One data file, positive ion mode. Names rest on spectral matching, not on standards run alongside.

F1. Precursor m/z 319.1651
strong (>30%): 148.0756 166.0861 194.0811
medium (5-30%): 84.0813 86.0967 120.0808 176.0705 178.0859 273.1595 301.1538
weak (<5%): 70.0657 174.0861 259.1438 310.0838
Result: Likely formula C17H22N2O4 ([M+H]+, ion C17H23N2O4+). Retention time: 211 s.
Peak formulas, by exact mass: m/z 70.0657 C4H8N+ | m/z 84.0813 C5H10N+ | m/z 86.0967 C5H12N+ | m/z 120.0808 C8H10N+ | m/z 148.0756 C9H10NO+ | m/z 166.0861 C9H12NO2+ | m/z 176.0705 C10H10NO2+ | m/z 178.0859 C10H12NO2+ | m/z 194.0811 C10H12NO3+ | m/z 259.1438 C15H19N2O2+ | m/z 273.1595 C16H21N2O2+

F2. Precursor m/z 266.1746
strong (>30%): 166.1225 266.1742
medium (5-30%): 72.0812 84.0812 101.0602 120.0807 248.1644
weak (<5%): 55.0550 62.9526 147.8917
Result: Composition C15H24NO3+; not identified further. Retention time: 195 s.
Peak formulas, by exact mass: m/z 55.0550 C4H7+ | m/z 72.0812 C4H10N+ | m/z 84.0812 C5H10N+ | m/z 101.0602 C5H9O2+ | m/z 120.0807 C8H10N+ | m/z 166.1225 C10H16NO+ | m/z 248.1644 C15H22NO2+ | m/z 266.1742 precursor

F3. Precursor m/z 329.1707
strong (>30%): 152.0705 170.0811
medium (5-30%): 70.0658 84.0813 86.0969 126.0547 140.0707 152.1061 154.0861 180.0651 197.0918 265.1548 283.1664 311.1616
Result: Likely formula C15H24N2O6 ([M+H]+, ion C15H25N2O6+). Retention time: 175 s.
Peak formulas, by exact mass: m/z 70.0658 C4H8N+ | m/z 84.0813 C5H10N+ | m/z 86.0969 C5H12N+ | m/z 126.0547 C6H8NO2+ | m/z 140.0707 C7H10NO2+ | m/z 152.0705 C8H10NO2+ | m/z 154.0861 C8H12NO2+ | m/z 170.0811 C8H12NO3+ | m/z 180.0651 C9H10NO3+ | m/z 197.0918 C9H13N2O3+ | m/z 265.1548 C14H21N2O3+ | m/z 283.1664 C14H23N2O4+ | m/z 311.1616 C15H23N2O5+

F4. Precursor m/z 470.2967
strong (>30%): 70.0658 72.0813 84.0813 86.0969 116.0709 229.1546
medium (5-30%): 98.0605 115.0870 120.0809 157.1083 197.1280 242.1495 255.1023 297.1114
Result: Likely formula C22H39N5O6 ([M+H]+, ion C22H40N5O6+). Retention time: 180 s.
Peak formulas, by exact mass: m/z 70.0658 C4H8N+ | m/z 72.0813 C4H10N+ | m/z 84.0813 C5H10N+ | m/z 86.0969 C5H12N+ | m/z 98.0605 C5H8NO+ | m/z 115.0870 C5H11N2O+ | m/z 116.0709 C5H10NO2+ | m/z 120.0809 C8H10N+ | m/z 157.1083 C6H13N4O+ | m/z 197.1280 C10H17N2O2+ | m/z 229.1546 C11H21N2O3+ | m/z 242.1495 C11H20N3O3+ | m/z 255.1023 C16H15O3+
Structure candidates for C22H39N5O6 [M+H]+, most likely first: Gln-Leu-Leu-Pro, CC(C)CC(NC(=O)C(N)CCC(N)=O)C(=O)NC(CC(C)C)C(=O)N1CCCC1C(=O)O (0.08) | CCC(C)C(NC(=O)C(N)CCC(N)=O)C(=O)NC(CC(C)C)C(=O)N1CCCC1C(=O)O (in silico) (0.05) | something else (0.87)

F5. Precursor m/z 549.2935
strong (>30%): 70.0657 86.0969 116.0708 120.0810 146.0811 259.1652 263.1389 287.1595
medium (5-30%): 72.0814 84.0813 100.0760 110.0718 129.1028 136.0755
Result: Likely formula C27H40N4O8 ([M+H]+, ion C27H41N4O8+). Retention time: 192 s.
Peak formulas, by exact mass: m/z 70.0657 C4H8N+ | m/z 72.0814 C4H10N+ | m/z 84.0813 C5H10N+ | m/z 86.0969 C5H12N+ | m/z 100.0760 C5H10NO+ | m/z 110.0718 C5H8N3+ | m/z 116.0708 C5H10NO2+ | m/z 120.0810 C8H10N+ | m/z 129.1028 C6H13N2O+ | m/z 136.0755 C8H10NO+ | m/z 146.0811 C6H12NO3+ | m/z 259.1652 C12H23N2O4+ | m/z 263.1389 C14H19N2O3+ | m/z 287.1595 C13H23N2O5+

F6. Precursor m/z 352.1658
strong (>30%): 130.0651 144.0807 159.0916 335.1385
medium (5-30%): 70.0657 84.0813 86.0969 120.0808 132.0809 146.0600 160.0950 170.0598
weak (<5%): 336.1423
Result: Level 2: Trp-Phe | C20H21N3O3 | [M+H]+ | NC(Cc1c[nH]c2ccccc12)C(=O)NC(Cc1ccccc1)C(=O)O. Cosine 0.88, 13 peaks. Retention time: 189 s.
Peak formulas, by exact mass: m/z 120.0808 C8H10N+ phenylalanine immonium | m/z 130.0651 C9H8N+ indolylmethyl (quinolinium) | m/z 132.0809 C9H10N+ (piece *Cc1c[nH]c2ccccc12) | m/z 144.0807 C10H10N+ | m/z 146.0600 C9H8NO+ | m/z 159.0916 C10H11N2+ tryptophan immonium | m/z 170.0598 C11H8NO+ | m/z 335.1385 C20H19N2O3+

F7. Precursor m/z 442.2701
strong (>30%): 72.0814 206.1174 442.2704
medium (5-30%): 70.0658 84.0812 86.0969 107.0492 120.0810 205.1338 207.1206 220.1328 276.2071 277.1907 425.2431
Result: Likely formula C25H35N3O4 ([M+H]+, ion C25H36N3O4+). Retention time: 167 s.
Peak formulas, by exact mass: m/z 70.0658 C4H8N+ | m/z 72.0814 C4H10N+ | m/z 84.0812 C5H10N+ | m/z 86.0969 C5H12N+ | m/z 107.0492 C7H7O+ | m/z 120.0810 C8H10N+ | m/z 205.1338 C12H17N2O+ | m/z 206.1174 C12H16NO2+ | m/z 220.1328 C13H18NO2+ | m/z 276.2071 C16H26N3O+ | m/z 277.1907 C16H25N2O2+ | m/z 425.2431 C25H33N2O4+ | m/z 442.2704 precursor
Structure candidates for C25H35N3O4 [M+H]+, most likely first: NCCCCN(CCCNC(=O)CCc1ccc(O)cc1)C(=O)CCc1ccc(O)cc1 (in silico) (0.17) | O=C(CCc1ccc(O)cc1)NCCCCNCCCNC(=O)CCc1ccc(O)cc1 (in silico) (0.03) | something else (0.80)

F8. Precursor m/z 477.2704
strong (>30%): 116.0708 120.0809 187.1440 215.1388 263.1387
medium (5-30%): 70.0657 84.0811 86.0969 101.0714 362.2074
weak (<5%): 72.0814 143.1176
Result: Likely formula C24H36N4O6 ([M+H]+, ion C24H37N4O6+). Retention time: 186 s.
Peak formulas, by exact mass: m/z 70.0657 C4H8N+ | m/z 72.0814 C4H10N+ | m/z 84.0811 C5H10N+ | m/z 86.0969 C5H12N+ | m/z 101.0714 C4H9N2O+ | m/z 116.0708 C5H10NO2+ | m/z 120.0809 C8H10N+ | m/z 143.1176 C7H15N2O+ | m/z 187.1440 C9H19N2O2+ | m/z 215.1388 C10H19N2O3+ | m/z 263.1387 C14H19N2O3+ | m/z 362.2074 C19H28N3O4+
Structure candidates for C24H36N4O6 [M+H]+, most likely first: CCC(C)C(NC(=O)C(N)C(C)O)C(=O)NC(Cc1ccccc1)C(=O)N1CCCC1C(=O)O (in silico) (0.19) | CC(C)CC(NC(=O)C(N)C(C)O)C(=O)NC(Cc1ccccc1)C(=O)N1CCCC1C(=O)O (in silico) (0.03) | something else (0.78)

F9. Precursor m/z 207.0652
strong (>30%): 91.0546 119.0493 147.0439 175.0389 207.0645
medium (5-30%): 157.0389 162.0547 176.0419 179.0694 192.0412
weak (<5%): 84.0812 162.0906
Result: [M+H-H2O]+, C11H12O5, COc1cc(C=CC(=O)O)cc(OC)c1O, Sinapic acid [level 2]. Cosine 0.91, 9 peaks. Retention time: 175 s.
Peak formulas, by exact mass: m/z 91.0546 C7H7+ benzyl/tropylium | m/z 119.0493 C8H7O+ | m/z 147.0439 C9H7O2+ coumaroyl acylium | m/z 175.0389 C10H7O3+ | m/z 192.0412 C10H8O4+• | m/z 207.0645 precursor

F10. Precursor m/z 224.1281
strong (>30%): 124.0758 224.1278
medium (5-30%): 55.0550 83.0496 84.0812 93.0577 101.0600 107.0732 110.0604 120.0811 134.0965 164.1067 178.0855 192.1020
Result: Composition C12H18NO3+; not identified further. Retention time: 174 s.
Peak formulas, by exact mass: m/z 55.0550 C4H7+ | m/z 83.0496 C5H7O+ | m/z 84.0812 C5H10N+ | m/z 93.0577 C6H7N+• | m/z 101.0600 C5H9O2+ | m/z 110.0604 C6H8NO+ | m/z 120.0811 C8H10N+ | m/z 124.0758 C7H10NO+ | m/z 134.0965 C9H12N+ | m/z 164.1067 C10H14NO+ | m/z 178.0855 C10H12NO2+ | m/z 192.1020 C11H14NO2+ | m/z 224.1278 precursor

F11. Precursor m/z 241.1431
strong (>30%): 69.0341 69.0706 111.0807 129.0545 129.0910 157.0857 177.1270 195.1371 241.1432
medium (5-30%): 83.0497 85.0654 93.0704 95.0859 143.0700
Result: C13H21O4+ fits the precursor and fragments; [M+H]+ of C13H20O4. Structure not assigned. Retention time: 185 s.
Peak formulas, by exact mass: m/z 69.0341 C4H5O+ | m/z 69.0706 C5H9+ | m/z 83.0497 C5H7O+ | m/z 85.0654 C5H9O+ | m/z 93.0704 C7H9+ | m/z 95.0859 C7H11+ | m/z 111.0807 C7H11O+ | m/z 129.0545 C6H9O3+ | m/z 129.0910 C7H13O2+ | m/z 143.0700 C7H11O3+ | m/z 157.0857 C8H13O3+ | m/z 177.1270 C12H17O+ | m/z 241.1432 precursor

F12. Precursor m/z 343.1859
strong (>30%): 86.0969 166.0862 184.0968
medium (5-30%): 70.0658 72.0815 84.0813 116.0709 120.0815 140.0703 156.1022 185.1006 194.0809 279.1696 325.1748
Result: Likely formula C16H26N2O6 ([M+H]+, ion C16H27N2O6+). Retention time: 198 s.
Peak formulas, by exact mass: m/z 70.0658 C4H8N+ | m/z 72.0815 C4H10N+ | m/z 84.0813 C5H10N+ | m/z 86.0969 C5H12N+ | m/z 116.0709 C5H10NO2+ | m/z 120.0815 C8H10N+ | m/z 140.0703 C7H10NO2+ | m/z 156.1022 C8H14NO2+ | m/z 166.0862 C9H12NO2+ | m/z 184.0968 C9H14NO3+ | m/z 194.0809 C10H12NO3+ | m/z 279.1696 C15H23N2O3+
Structure candidates for C16H26N2O6 [M+H]+, most likely first: CCC(C)C(NC(=O)C1CCCN1C(=O)CCCC(=O)O)C(=O)O (in silico) (0.10) | something else (0.90)

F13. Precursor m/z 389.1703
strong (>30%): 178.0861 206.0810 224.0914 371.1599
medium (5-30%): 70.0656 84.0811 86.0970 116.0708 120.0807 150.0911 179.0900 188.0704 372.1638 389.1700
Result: Composition C20H25N2O6+; not identified further. Retention time: 188 s.
Peak formulas, by exact mass: m/z 70.0656 C4H8N+ | m/z 84.0811 C5H10N+ | m/z 86.0970 C5H12N+ | m/z 116.0708 C5H10NO2+ | m/z 120.0807 C8H10N+ | m/z 150.0911 C9H12NO+ | m/z 178.0861 C10H12NO2+ | m/z 188.0704 C11H10NO2+ | m/z 206.0810 C11H12NO3+ | m/z 224.0914 C11H14NO4+ | m/z 371.1599 C20H23N2O5+ | m/z 389.1700 precursor

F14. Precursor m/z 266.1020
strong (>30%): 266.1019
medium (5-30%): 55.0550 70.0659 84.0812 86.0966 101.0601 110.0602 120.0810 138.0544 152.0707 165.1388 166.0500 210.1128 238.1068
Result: Composition C13H16NO5+; not identified further. Retention time: 173 s.
Peak formulas, by exact mass: m/z 55.0550 C4H7+ | m/z 70.0659 C4H8N+ | m/z 84.0812 C5H10N+ | m/z 86.0966 C5H12N+ | m/z 101.0601 C5H9O2+ | m/z 110.0602 C6H8NO+ | m/z 120.0810 C8H10N+ | m/z 138.0544 C7H8NO2+ | m/z 152.0707 C8H10NO2+ | m/z 166.0500 C8H8NO3+ | m/z 210.1128 C11H16NO3+ | m/z 238.1068 C12H16NO4+ | m/z 266.1019 precursor

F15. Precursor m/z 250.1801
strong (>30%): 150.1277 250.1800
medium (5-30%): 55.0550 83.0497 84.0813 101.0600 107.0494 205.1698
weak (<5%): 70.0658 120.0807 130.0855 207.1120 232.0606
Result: Composition C15H24NO2+; not identified further. Retention time: 171 s.
Peak formulas, by exact mass: m/z 55.0550 C4H7+ | m/z 70.0658 C4H8N+ | m/z 83.0497 C5H7O+ | m/z 84.0813 C5H10N+ | m/z 101.0600 C5H9O2+ | m/z 107.0494 C7H7O+ | m/z 120.0807 C8H10N+ | m/z 130.0855 C6H12NO2+ | m/z 150.1277 C10H16N+ | m/z 250.1800 precursor

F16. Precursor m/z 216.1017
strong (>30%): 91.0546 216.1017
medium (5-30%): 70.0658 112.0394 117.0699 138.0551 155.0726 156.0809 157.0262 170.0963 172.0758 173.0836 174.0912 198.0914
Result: Composition C13H14NO2+; not identified further. Retention time: 209 s.
Peak formulas, by exact mass: m/z 70.0658 C4H8N+ | m/z 91.0546 C7H7+ | m/z 112.0394 C5H6NO2+ | m/z 117.0699 C9H9+ | m/z 138.0551 C7H8NO2+ | m/z 155.0726 C11H9N+• | m/z 156.0809 C11H10N+ | m/z 170.0963 C12H12N+ | m/z 172.0758 C11H10NO+ | m/z 173.0836 C11H11NO+• | m/z 174.0912 C11H12NO+ | m/z 198.0914 C13H12NO+ | m/z 216.1017 precursor

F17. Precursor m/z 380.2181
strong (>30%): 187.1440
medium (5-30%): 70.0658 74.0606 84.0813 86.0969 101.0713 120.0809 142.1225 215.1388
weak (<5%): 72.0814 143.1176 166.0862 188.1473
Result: Likely formula C19H29N3O5 ([M+H]+, ion C19H30N3O5+). Retention time: 170 s.
Peak formulas, by exact mass: m/z 70.0658 C4H8N+ | m/z 72.0814 C4H10N+ | m/z 74.0606 C3H8NO+ | m/z 84.0813 C5H10N+ | m/z 86.0969 C5H12N+ | m/z 101.0713 C4H9N2O+ | m/z 120.0809 C8H10N+ | m/z 142.1225 C8H16NO+ | m/z 143.1176 C7H15N2O+ | m/z 166.0862 C9H12NO2+ | m/z 187.1440 C9H19N2O2+ | m/z 215.1388 C10H19N2O3+
Structure candidates for C19H29N3O5 [M+H]+, most likely first: Thr-Ile-Phe, CCC(C)C(NC(=O)C(N)C(C)O)C(=O)NC(Cc1ccccc1)C(=O)O (0.44) | Thr-Leu-Phe, CC(C)CC(NC(=O)C(N)C(C)O)C(=O)NC(Cc1ccccc1)C(=O)O (0.07) | something else (0.49)

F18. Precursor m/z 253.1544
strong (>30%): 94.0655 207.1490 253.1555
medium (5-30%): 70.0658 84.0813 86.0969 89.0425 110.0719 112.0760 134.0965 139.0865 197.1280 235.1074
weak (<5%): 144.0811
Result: Composition C13H21N2O3+; not identified further. Retention time: 169 s.
Peak formulas, by exact mass: m/z 70.0658 C4H8N+ | m/z 84.0813 C5H10N+ | m/z 86.0969 C5H12N+ | m/z 94.0655 C6H8N+ | m/z 112.0760 C6H10NO+ | m/z 134.0965 C9H12N+ | m/z 139.0865 C7H11N2O+ | m/z 144.0811 C10H10N+ | m/z 197.1280 C10H17N2O2+ | m/z 207.1490 C12H19N2O+ | m/z 253.1555 precursor

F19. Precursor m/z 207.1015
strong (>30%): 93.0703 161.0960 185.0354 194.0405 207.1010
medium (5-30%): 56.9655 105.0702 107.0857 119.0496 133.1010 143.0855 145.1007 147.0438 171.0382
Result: Composition C12H15O3+; not identified further. Retention time: 203 s.
Peak formulas, by exact mass: m/z 93.0703 C7H9+ | m/z 105.0702 C8H9+ | m/z 107.0857 C8H11+ | m/z 119.0496 C8H7O+ | m/z 133.1010 C10H13+ | m/z 143.0855 C11H11+ | m/z 145.1007 C11H13+ | m/z 147.0438 C9H7O2+ | m/z 161.0960 C11H13O+ | m/z 207.1010 precursor
Structure candidates for C12H14O3 [M+H]+, most likely first: 3a,4,5,6,7,8,9,9a-octahydrobenzo[f][2]benzofuran-1,3-dione, O=C1OC(=O)C2CC3=C(CCCC3)CC12 (0.07) | 8-oxatetracyclo[4.3.3.12,5.01,6]tridecane-7,9-dione, O=C1OC(=O)C23CCCC12C1CCC3C1 (0.06) | 9-butylidene-8,10-dioxatricyclo[4.3.1.01,6]dec-4-en-7-one, CCCC=C1OC(=O)C23C=CCCC12O3 (0.04) | 12-oxatricyclo[4.4.3.01,6]tridec-3-ene-11,13-dione, O=C1OC(=O)C23CC=CCC12CCCC3 (0.03) | something else (0.80)

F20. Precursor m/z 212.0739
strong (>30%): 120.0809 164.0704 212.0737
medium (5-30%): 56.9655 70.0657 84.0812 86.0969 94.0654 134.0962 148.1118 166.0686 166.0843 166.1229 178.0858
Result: Ion formula probably C10H14NO2S+. Retention time: 177 s.
Peak formulas, by exact mass: m/z 70.0657 C4H8N+ | m/z 84.0812 C5H10N+ | m/z 94.0654 C6H8N+ | m/z 120.0809 C8H10N+ | m/z 134.0962 C9H12N+ | m/z 148.1118 C10H14N+ | m/z 164.0704 C9H10NO2+ | m/z 166.0686 C9H12NS+ | m/z 178.0858 C10H12NO2+ | m/z 212.0737 precursor

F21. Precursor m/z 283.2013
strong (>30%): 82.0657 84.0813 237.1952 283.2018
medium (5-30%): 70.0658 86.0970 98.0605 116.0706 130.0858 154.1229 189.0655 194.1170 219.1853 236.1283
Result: Composition C15H27N2O3+; not identified further. Likely class: Carboxylic acids and derivatives. Retention time: 178 s.
Peak formulas, by exact mass: m/z 70.0658 C4H8N+ | m/z 82.0657 C5H8N+ | m/z 84.0813 C5H10N+ | m/z 86.0970 C5H12N+ | m/z 98.0605 C5H8NO+ | m/z 116.0706 C5H10NO2+ | m/z 130.0858 C6H12NO2+ | m/z 154.1229 C9H16NO+ | m/z 194.1170 C11H16NO2+ | m/z 219.1853 C14H23N2+ | m/z 283.2018 precursor

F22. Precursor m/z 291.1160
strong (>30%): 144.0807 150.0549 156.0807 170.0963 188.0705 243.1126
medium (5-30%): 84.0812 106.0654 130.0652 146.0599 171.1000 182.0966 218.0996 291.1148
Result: Likely formula C15H18N2O2S ([M+H]+, ion C15H19N2O2S+). Retention time: 176 s.
Peak formulas, by exact mass: m/z 84.0812 C5H10N+ | m/z 106.0654 C7H8N+ | m/z 130.0652 C9H8N+ | m/z 144.0807 C10H10N+ | m/z 146.0599 C9H8NO+ | m/z 150.0549 C8H8NO2+ | m/z 156.0807 C11H10N+ | m/z 170.0963 C12H12N+ | m/z 182.0966 C13H12N+ | m/z 188.0705 C11H10NO2+ | m/z 218.0996 C13H16NS+ | m/z 243.1126 C14H15N2O2+ | m/z 291.1148 precursor
Structure candidates for C15H18N2O2S [M+H]+, most likely first: CSCCC1NC(C(=O)O)Cc2c1[nH]c1ccccc21 (in silico) (0.19) | something else (0.81)

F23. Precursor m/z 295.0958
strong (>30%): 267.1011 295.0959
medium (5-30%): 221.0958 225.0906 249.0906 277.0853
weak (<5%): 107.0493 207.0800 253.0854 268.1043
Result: Composition C18H15O4+; not identified further. Retention time: 204 s.
Peak formulas, by exact mass: m/z 107.0493 C7H7O+ | m/z 207.0800 C15H11O+ | m/z 221.0958 C16H13O+ | m/z 225.0906 C15H13O2+ | m/z 249.0906 C17H13O2+ | m/z 253.0854 C16H13O3+ | m/z 267.1011 C17H15O3+ | m/z 277.0853 C18H13O3+ | m/z 295.0959 precursor

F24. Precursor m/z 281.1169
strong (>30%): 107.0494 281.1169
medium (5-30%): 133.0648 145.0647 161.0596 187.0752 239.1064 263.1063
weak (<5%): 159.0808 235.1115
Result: Composition C18H17O3+; not identified further. Retention time: 195 s.
Peak formulas, by exact mass: m/z 107.0494 C7H7O+ | m/z 133.0648 C9H9O+ | m/z 145.0647 C10H9O+ | m/z 159.0808 C11H11O+ | m/z 161.0596 C10H9O2+ | m/z 187.0752 C12H11O2+ | m/z 235.1115 C17H15O+ | m/z 239.1064 C16H15O2+ | m/z 263.1063 C18H15O2+ | m/z 281.1169 precursor

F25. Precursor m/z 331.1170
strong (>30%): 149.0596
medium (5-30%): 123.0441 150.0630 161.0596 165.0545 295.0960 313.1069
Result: Likely formula C18H18O6 ([M+H]+, ion C18H19O6+). Likely class: Furanoid lignans. Retention time: 178 s.
Peak formulas, by exact mass: m/z 123.0441 C7H7O2+ | m/z 149.0596 C9H9O2+ | m/z 161.0596 C10H9O2+ | m/z 165.0545 C9H9O3+ | m/z 295.0960 C18H15O4+ | m/z 313.1069 C18H17O5+
Structure candidates for C18H18O6 [M+H]+, most likely first: 3,4-bis[(3,4-dihydroxyphenyl)methyl]oxolan-2-one, O=C1OCC(Cc2ccc(O)c(O)c2)C1Cc1ccc(O)c(O)c1 (0.13) | O=C1OCC(Cc2cc(O)cc(O)c2)C1Cc1cc(O)cc(O)c1 (in silico) (0.06) | something else (0.81)

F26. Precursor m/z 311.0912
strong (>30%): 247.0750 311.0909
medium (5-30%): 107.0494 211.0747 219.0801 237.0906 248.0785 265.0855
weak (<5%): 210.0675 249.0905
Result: Likely formula C18H14O5 ([M+H]+, ion C18H15O5+). Retention time: 191 s.
Peak formulas, by exact mass: m/z 107.0494 C7H7O+ | m/z 211.0747 C14H11O2+ | m/z 219.0801 C16H11O+ | m/z 237.0906 C16H13O2+ | m/z 247.0750 C17H11O2+ | m/z 249.0905 C17H13O2+ | m/z 265.0855 C17H13O3+ | m/z 311.0909 precursor

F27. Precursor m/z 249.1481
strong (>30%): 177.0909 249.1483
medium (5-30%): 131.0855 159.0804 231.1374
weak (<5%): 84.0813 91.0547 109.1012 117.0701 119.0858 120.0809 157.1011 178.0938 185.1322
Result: Composition C15H21O3+; not identified further. Retention time: 188 s.
Peak formulas, by exact mass: m/z 91.0547 C7H7+ | m/z 109.1012 C8H13+ | m/z 117.0701 C9H9+ | m/z 119.0858 C9H11+ | m/z 131.0855 C10H11+ | m/z 157.1011 C12H13+ | m/z 159.0804 C11H11O+ | m/z 177.0909 C11H13O2+ | m/z 185.1322 C14H17+ | m/z 231.1374 C15H19O2+ | m/z 249.1483 precursor

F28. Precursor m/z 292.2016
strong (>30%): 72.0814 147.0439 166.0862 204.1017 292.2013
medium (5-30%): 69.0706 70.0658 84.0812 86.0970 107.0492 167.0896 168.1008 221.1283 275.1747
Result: Composition C16H26N3O2+; not identified further. Retention time: 181 s.
Peak formulas, by exact mass: m/z 69.0706 C5H9+ | m/z 70.0658 C4H8N+ | m/z 72.0814 C4H10N+ | m/z 84.0812 C5H10N+ | m/z 86.0970 C5H12N+ | m/z 107.0492 C7H7O+ | m/z 147.0439 C9H7O2+ | m/z 166.0862 C9H12NO2+ | m/z 204.1017 C12H14NO2+ | m/z 221.1283 C12H17N2O2+ | m/z 275.1747 C16H23N2O2+ | m/z 292.2013 precursor

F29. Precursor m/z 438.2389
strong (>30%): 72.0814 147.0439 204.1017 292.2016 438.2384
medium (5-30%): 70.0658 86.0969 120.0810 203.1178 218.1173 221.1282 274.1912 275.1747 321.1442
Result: Formula C25H31N3O4, ion [M+H]+. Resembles Dicoumaroyl Spermidine (O=C(C=Cc1ccc(O)cc1)NCCCCNCCCNC(=O)C=Cc1ccc(O)cc1) but not peak for peak; possibly an isomer. Retention time: 180 s.
Peak formulas, by exact mass: m/z 72.0814 C4H10N+ | m/z 147.0439 C9H7O2+ | m/z 203.1178 C12H15N2O+ | m/z 204.1017 C12H14NO2+ | m/z 221.1282 C12H17N2O2+ | m/z 274.1912 C16H24N3O+ | m/z 275.1747 C16H23N2O2+ | m/z 292.2016 C16H26N3O2+ | m/z 438.2384 precursor

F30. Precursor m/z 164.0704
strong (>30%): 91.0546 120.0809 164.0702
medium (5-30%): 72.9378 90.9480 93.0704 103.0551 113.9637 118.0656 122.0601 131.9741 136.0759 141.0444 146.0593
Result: Composition C9H10NO2+; not identified further. Retention time: 177 s.
Peak formulas, by exact mass: m/z 91.0546 C7H7+ | m/z 93.0704 C7H9+ | m/z 103.0551 C8H7+ | m/z 118.0656 C8H8N+ | m/z 120.0809 C8H10N+ | m/z 122.0601 C7H8NO+ | m/z 136.0759 C8H10NO+ | m/z 146.0593 C9H8NO+ | m/z 164.0702 precursor

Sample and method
Sample origin: Rattus norvegicus
MS platform: Q Exactive
Extract: methanol-water methanol-water (1:1)
Time: time point 1
Treatment: prebiotic diet (GOS and polydextrose)
Method: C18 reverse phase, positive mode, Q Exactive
Material: feces
Latitude and longitude as deposited: 42.06 N, 87.67 W
Strain: Sprague Dawley
Project: ONR Primary - Stool and Plasma
Accession: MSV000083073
